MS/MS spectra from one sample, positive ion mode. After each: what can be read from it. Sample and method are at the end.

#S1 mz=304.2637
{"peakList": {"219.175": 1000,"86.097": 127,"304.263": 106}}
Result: Ion C20H34NO+, likely [M+H]+ of C20H33NO; structure open. (p = 0.98). Eluted at 457 s.
Ranked candidates for C20H33NO [M+H]+: 2,6-ditert-butyl-4-(piperidin-1-ylmethyl)phenol, CC(C)(C)c1cc(CN2CCCCC2)cc(C(C)(C)C)c1O: 39%; 2,6-ditert-butyl-4-[(cyclopentylamino)methyl]phenol, CC(C)(C)c1cc(CNC2CCCC2)cc(C(C)(C)C)c1O: 4%; other: 57%
Peaks: 304.263: C20H34NO+ (precursor); 219.175: C15H23O+ loss of C5H11N; 86.097: C5H12N+

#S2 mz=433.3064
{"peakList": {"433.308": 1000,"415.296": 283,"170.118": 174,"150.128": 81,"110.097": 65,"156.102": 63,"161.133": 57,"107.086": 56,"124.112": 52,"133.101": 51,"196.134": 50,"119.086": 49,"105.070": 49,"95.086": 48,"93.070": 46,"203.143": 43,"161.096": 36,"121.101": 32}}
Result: Ion formula C25H41N2O4+; adduct and structure open. (p = 0.99). Eluted at 370 s.
Peaks: 433.308: C25H41N2O4+ (precursor); 415.296: C25H39N2O3+ loss of H2O; 203.143: C14H19O+; 196.134: C11H18NO2+; 170.118: C9H16NO2+; 161.133: C12H17+; 161.096: C11H13O+; 156.102: C8H14NO2+; 150.128: C10H16N+; 133.101: C10H13+; 124.112: C8H14N+; 121.101: C9H13+; 119.086: C9H11+; 110.097: C7H12N+; 107.086: C8H11+; 105.070: C8H9+; 95.086: C7H11+; 93.070: C7H9+

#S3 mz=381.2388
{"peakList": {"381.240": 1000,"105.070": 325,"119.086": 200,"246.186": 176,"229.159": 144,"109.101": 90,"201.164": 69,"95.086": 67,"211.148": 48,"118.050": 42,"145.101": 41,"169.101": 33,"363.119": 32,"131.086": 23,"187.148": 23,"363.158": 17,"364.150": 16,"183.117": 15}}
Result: Tentative composition C20H33N2O5+. This ion alone may not settle the call. (p = 0.56). Eluted at 44 s.
Peaks: 381.240: C20H33N2O5+ (precursor); 246.186: C16H24NO+ loss of C4H9NO4; 229.159: C16H21O+ loss of C4H12N2O4; 201.164: C15H21+ loss of C5H12N2O5; 187.148: C14H19+ loss of C6H14N2O5; 183.117: C14H15+ loss of C6H18N2O5; 169.101: C13H13+; 145.101: C11H13+; 131.086: C10H11+; 119.086: C9H11+; 118.050: C4H8NO3+; 109.101: C8H13+; 105.070: C8H9+; 95.086: C7H11+

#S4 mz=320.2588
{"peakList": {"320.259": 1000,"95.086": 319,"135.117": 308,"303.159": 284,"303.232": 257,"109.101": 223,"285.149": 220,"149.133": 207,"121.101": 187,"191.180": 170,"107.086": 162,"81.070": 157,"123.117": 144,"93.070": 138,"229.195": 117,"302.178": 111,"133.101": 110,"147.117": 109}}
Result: Ion formula C20H34NO2+; adduct and structure open. (p = 0.99). Eluted at 407 s.
Peaks: 320.259: C20H34NO2+ (precursor); 303.232: C20H31O2+ loss of NH3; 229.195: C17H25+ loss of C3H9NO2; 191.180: C14H23+ loss of C6H11NO2; 149.133: C11H17+ loss of C9H17NO2; 147.117: C11H15+ loss of C9H19NO2; 135.117: C10H15+ loss of C10H19NO2; 133.101: C10H13+ loss of C10H21NO2; 123.117: C9H15+ loss of C11H19NO2; 121.101: C9H13+ loss of C11H21NO2; 109.101: C8H13+; 107.086: C8H11+; 95.086: C7H11+; 93.070: C7H9+; 81.070: C6H9+

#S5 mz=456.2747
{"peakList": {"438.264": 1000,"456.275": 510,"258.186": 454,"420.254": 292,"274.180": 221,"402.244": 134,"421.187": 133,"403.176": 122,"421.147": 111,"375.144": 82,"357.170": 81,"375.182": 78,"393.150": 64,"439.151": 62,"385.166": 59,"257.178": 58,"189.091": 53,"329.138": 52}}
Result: Ion formula C27H38NO5+; adduct and structure open. (p = 0.91). Eluted at 338 s.
Peaks: 456.275: C27H38NO5+ (precursor); 438.264: C27H36NO4+ loss of H2O; 420.254: C27H34NO3+ loss of 2 H2O; 402.244: C27H32NO2+ loss of 3 H2O; 357.170: C21H25O5+ loss of C6H13N; 329.138: C19H21O5+ loss of C8H17N; 274.180: C17H24NO2+ loss of C10H14O3; 258.186: C17H24NO+ loss of C10H14O4; 189.091: C12H13O2+

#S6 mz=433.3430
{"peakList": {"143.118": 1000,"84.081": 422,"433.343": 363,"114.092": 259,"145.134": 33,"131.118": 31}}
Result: Tentative composition C26H45N2O3+. (p = 0.64). Eluted at 416 s.
Peaks: 433.343: C26H45N2O3+ (precursor); 143.118: C7H15N2O+; 114.092: C6H12NO+; 84.081: C5H10N+

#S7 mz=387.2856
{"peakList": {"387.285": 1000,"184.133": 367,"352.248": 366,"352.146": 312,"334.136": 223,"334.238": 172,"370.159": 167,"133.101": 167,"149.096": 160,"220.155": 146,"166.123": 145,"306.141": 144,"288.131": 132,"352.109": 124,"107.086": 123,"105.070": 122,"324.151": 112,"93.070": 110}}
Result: Ion formula C20H39N2O5+; adduct and structure open. (p = 0.97). Eluted at 255 s.
Peaks: 387.285: C20H39N2O5+ (precursor); 352.248: C20H34NO4+ loss of H2O + NH3; 334.238: C20H32NO3+ loss of 2 H2O + NH3; 220.155: C10H22NO4+ loss of C10H17NO; 184.133: C10H18NO2+; 166.123: C10H16NO+; 149.096: C10H13O+; 133.101: C10H13+; 107.086: C8H11+; 105.070: C8H9+; 93.070: C7H9+

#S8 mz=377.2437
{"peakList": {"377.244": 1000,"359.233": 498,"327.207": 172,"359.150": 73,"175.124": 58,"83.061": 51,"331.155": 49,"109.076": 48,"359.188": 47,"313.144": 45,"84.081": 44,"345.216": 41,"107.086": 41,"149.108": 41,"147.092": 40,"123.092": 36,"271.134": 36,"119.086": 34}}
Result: Ion C21H33N2O4+, likely [M+H]+ of C21H32N2O4; structure open. (p = 0.87). Eluted at 359 s.
Peaks: 377.244: C21H33N2O4+ (precursor); 359.233: C21H31N2O3+ loss of H2O; 327.207: C20H27N2O2+ loss of CH6O2; 175.124: C11H15N2+; 149.108: C9H13N2+; 147.092: C9H11N2+; 123.092: C7H11N2+; 119.086: C9H11+; 109.076: C6H9N2+; 107.086: C8H11+; 84.081: C5H10N+; 83.061: C4H7N2+

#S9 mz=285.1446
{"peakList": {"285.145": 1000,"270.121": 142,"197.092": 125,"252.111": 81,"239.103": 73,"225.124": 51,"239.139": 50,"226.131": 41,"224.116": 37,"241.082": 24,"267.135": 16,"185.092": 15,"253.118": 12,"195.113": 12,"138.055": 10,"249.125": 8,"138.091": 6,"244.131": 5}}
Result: Tentative: Palythene (C13H20N2O5, [M+H]+), CC=CNC1=C(OC)C(=NCC(=O)O)CC(O)(CO)C1, or a close isomer. Could also be CCC=NC1=C(OC)C(=NCC(=O)O)CC(O)(CO)C1. Belongs to Organic acids and derivatives > Carboxylic acids and derivatives. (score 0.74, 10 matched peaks). Eluted at 55 s.
Peaks: 285.145: C13H21N2O5+ (precursor); 270.121: C12H18N2O5+•; 267.135: C13H19N2O4+ loss of H2O; 241.082: C10H13N2O5+ loss of C3H8; 239.103: C11H15N2O4+ loss of C2H6O; 226.131: C11H18N2O3+•; 224.116: C11H16N2O3+•; 197.092: C9H13N2O3+ loss of C4H8O2; 195.113: C10H15N2O2+ loss of C3H6O3; 138.055: C7H8NO2+ loss of C6H13NO3

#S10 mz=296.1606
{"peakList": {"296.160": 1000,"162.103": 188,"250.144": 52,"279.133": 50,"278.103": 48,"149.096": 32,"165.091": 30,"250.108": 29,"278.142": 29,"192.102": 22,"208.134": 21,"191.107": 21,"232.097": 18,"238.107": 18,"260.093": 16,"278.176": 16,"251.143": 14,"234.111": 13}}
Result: Ion formula C14H22N3O4+; adduct and structure open. This ion alone may not settle the call. (p = 0.93). Eluted at 185 s.
Peaks: 296.160: C14H22N3O4+ (precursor); 250.108: C13H16NO4+ loss of CH6N2; 238.107: C12H16NO4+ loss of C2H6N2; 232.097: C13H14NO3+ loss of CH8N2O; 208.134: C12H18NO2+ loss of C2H4N2O2; 192.102: C11H14NO2+ loss of C3H8N2O2; 191.107: C12H15O2+ loss of C2H7N3O2; 165.091: C10H13O2+ loss of C4H9N3O2; 162.103: C9H12N3+ loss of C5H10O4; 149.096: C10H13O+ loss of C4H9N3O3

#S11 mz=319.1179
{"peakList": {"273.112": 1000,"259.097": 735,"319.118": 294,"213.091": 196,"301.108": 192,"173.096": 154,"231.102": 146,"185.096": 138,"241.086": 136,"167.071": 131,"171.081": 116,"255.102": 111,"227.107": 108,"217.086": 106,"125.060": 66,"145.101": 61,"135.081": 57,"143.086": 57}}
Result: Ion C17H19O6+, likely [M+H]+ of C17H18O6; structure open. (p = 0.85). Eluted at 470 s.
Peaks: 319.118: C17H19O6+ (precursor); 301.108: C17H17O5+ loss of H2O; 273.112: C16H17O4+ loss of CH2O2; 259.097: C15H15O4+ loss of C2H4O2; 255.102: C16H15O3+ loss of CH2O2 + H2O; 241.086: C15H13O3+ loss of C2H6O3; 231.102: C14H15O3+ loss of C3H4O3; 227.107: C15H15O2+ loss of C2H4O4; 217.086: C13H13O3+ loss of C4H6O3; 213.091: C14H13O2+ loss of C3H6O4; 185.096: C13H13O+ loss of C4H6O5; 173.096: C12H13O+ loss of C5H6O5; 171.081: C12H11O+ loss of C5H8O5; 167.071: C9H11O3+ loss of C8H8O3; 145.101: C11H13+ loss of C6H6O6; 143.086: C11H11+ loss of C6H8O6; 135.081: C9H11O+ loss of C8H8O5; 125.060: C7H9O2+ loss of C10H10O4

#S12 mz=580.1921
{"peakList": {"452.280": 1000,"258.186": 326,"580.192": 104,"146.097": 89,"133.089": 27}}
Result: No confident match or formula. Eluted at 387 s.

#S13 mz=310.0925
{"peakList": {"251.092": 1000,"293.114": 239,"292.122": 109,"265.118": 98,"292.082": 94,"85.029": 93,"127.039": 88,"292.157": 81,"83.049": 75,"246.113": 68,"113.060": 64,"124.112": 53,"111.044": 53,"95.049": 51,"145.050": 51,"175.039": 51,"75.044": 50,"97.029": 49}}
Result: Tentative composition C14H16NO7+. (p = 0.83). Eluted at 63 s.
Peaks: 292.082: C14H14NO6+ loss of H2O; 251.092: C13H15O5+ loss of CHNO2; 175.039: C10H7O3+ loss of C4H9NO4; 145.050: C6H9O4+ loss of C8H7NO3; 127.039: C6H7O3+ loss of C8H9NO4; 113.060: C6H9O2+ loss of C8H7NO5; 111.044: C6H7O2+ loss of C8H9NO5; 97.029: C5H5O2+; 95.049: C6H7O+; 85.029: C4H5O2+; 83.049: C5H7O+; 75.044: C3H7O2+

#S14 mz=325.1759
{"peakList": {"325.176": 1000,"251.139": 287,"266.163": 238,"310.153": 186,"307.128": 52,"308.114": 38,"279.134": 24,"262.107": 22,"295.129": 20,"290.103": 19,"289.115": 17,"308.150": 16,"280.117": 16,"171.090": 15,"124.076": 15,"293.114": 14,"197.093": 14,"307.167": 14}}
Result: Tentative composition C16H25N2O5+. (p = 0.69). Eluted at 201 s.
Peaks: 325.176: C16H25N2O5+ (precursor); 310.153: C15H22N2O5+•; 308.150: C16H22NO5+ loss of NH3; 295.129: C14H19N2O5+ loss of C2H6; 279.134: C14H19N2O4+ loss of C2H6O; 266.163: C14H22N2O3+•; 262.107: C14H16NO4+ loss of C2H9NO; 251.139: C13H19N2O3+ loss of C3H6O2; 197.093: C9H13N2O3+ loss of C7H12O2; 124.076: C7H10NO+

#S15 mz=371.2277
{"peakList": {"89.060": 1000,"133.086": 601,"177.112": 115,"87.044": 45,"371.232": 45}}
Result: Ion formula C16H35O9+; adduct and structure open. Class: Organooxygen compounds. (p = 0.99). Eluted at 209 s.
Peaks: 371.232: C16H35O9+ (precursor); 177.112: C8H17O4+ loss of C8H18O5; 133.086: C6H13O3+; 89.060: C4H9O2+; 87.044: C4H7O2+

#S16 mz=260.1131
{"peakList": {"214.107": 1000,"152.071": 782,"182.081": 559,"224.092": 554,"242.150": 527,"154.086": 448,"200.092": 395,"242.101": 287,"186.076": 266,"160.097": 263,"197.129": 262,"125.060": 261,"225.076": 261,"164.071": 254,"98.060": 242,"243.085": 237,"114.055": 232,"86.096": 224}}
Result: Ion C11H18NO6+, likely [M+H]+ of C11H17NO6; structure open. Class: Carboxylic acids and derivatives. (p = 0.89). Eluted at 72 s.
Peaks: 225.076: C11H13O5+ loss of H2O + NH3; 224.092: C11H14NO4+ loss of 2 H2O; 214.107: C10H16NO4+ loss of CH2O2; 200.092: C9H14NO4+ loss of C2H4O2; 186.076: C8H12NO4+ loss of C3H6O2; 182.081: C9H12NO3+ loss of C2H6O3; 164.071: C9H10NO2+ loss of C2H8O4; 160.097: C7H14NO3+ loss of C4H4O3; 154.086: C8H12NO2+ loss of C3H6O4; 152.071: C8H10NO2+ loss of C3H8O4; 125.060: C7H9O2+ loss of C4H9NO4; 114.055: C5H8NO2+ loss of C6H10O4; 98.060: C5H8NO+ loss of C6H10O5; 86.096: C5H12N+ loss of C6H6O6

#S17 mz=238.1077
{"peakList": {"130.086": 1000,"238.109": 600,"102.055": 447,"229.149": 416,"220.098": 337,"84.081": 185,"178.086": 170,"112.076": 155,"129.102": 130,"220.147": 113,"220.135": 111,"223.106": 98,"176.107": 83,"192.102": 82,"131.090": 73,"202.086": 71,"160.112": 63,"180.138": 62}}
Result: Ion formula C12H16NO4+; adduct and structure open. (p = 0.97). Eluted at 41 s.
Peaks: 238.109: C12H16NO4+ (precursor); 220.098: C12H14NO3+ loss of H2O; 202.086: C12H12NO2+ loss of 2 H2O; 192.102: C11H14NO2+ loss of CH2O2; 178.086: C10H12NO2+ loss of C2H4O2; 176.107: C11H14NO+ loss of CH2O3; 160.112: C11H14N+ loss of CH2O4; 130.086: C6H12NO2+ loss of C6H4O2; 112.076: C6H10NO+ loss of C6H6O3; 102.055: C4H8NO2+ loss of C8H8O2; 84.081: C5H10N+ loss of C7H6O4

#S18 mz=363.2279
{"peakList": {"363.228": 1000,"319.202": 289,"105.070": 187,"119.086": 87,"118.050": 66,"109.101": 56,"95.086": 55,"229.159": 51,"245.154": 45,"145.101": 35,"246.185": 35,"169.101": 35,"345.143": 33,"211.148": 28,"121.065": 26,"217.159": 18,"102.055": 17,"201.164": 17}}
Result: Ion formula C20H31N2O4+; adduct and structure open. (p = 0.92). Eluted at 231 s.
Peaks: 363.228: C20H31N2O4+ (precursor); 319.202: C18H27N2O3+ loss of C2H4O; 246.185: C16H24NO+ loss of C4H7NO3; 245.154: C16H21O2+ loss of C4H10N2O2; 229.159: C16H21O+ loss of C4H10N2O3; 217.159: C15H21O+ loss of C5H10N2O3; 211.148: C16H19+ loss of C4H12N2O4; 201.164: C15H21+ loss of C5H10N2O4; 169.101: C13H13+ loss of C7H18N2O4; 145.101: C11H13+; 121.065: C8H9O+; 119.086: C9H11+; 118.050: C4H8NO3+; 109.101: C8H13+; 105.070: C8H9+; 102.055: C4H8NO2+; 95.086: C7H11+

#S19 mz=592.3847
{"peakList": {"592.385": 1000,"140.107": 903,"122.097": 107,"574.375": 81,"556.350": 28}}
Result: Ion formula C33H54NO8+; adduct and structure open. (p = 0.91). Eluted at 341 s.
Peaks: 592.385: C33H54NO8+ (precursor); 574.375: C33H52NO7+ loss of H2O; 140.107: C8H14NO+; 122.097: C8H12N+

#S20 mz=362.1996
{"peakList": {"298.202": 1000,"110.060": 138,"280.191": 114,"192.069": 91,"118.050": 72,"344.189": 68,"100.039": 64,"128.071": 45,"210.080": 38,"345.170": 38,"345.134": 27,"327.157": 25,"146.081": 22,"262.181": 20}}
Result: Not annotated. Eluted at 363 s.

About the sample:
Source given for the study: Ocean Environmental Samples
Acquired on: Q Exactive
Method: Q Exactive LC-MS
Title: 220420 PlumesBlooms EnvMetabOrbi
Tags: Ocean
